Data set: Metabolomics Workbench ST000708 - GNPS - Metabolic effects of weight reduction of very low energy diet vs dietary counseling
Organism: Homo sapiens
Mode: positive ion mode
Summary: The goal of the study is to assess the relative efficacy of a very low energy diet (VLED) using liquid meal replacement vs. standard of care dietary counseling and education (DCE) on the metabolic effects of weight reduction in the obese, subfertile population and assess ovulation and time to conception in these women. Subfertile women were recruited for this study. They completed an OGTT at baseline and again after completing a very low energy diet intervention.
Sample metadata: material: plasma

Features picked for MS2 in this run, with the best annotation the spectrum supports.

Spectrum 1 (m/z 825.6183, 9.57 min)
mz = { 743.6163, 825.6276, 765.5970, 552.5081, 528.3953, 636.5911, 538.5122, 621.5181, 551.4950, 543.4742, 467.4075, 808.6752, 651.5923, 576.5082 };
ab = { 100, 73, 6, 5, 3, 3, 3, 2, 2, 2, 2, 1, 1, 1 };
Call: Unassigned.

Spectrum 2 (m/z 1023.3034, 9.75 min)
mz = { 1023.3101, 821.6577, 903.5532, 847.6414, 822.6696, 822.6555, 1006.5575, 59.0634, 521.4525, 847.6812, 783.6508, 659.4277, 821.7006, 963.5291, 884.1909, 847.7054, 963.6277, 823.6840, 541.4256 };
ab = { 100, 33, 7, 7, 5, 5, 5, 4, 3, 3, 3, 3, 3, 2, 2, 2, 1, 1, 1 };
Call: No confident match or formula.

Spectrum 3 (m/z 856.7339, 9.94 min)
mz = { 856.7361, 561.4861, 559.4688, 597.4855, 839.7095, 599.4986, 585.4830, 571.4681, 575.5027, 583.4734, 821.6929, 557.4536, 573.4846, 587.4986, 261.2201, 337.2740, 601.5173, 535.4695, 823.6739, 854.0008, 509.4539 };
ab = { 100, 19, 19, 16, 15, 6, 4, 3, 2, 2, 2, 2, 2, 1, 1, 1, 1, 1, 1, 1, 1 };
annotation = ["precursor", "C36H65O4+", "C36H63O4+", "C39H65O4+", "C54H95O6+ loss of NH3", "", "", "C37H63O4+", "C37H67O4+", "C38H63O4+", "", "C36H61O4+", "C37H65O4+", "", "C18H29O+", "C21H37O3+", "C39H69O4+", "C34H63O4+", "", "", ""]
Call: triacylglycerol; TG 51:5; C54H94O6; [M+NH4]+. Only the total of carbons and double bonds is known.
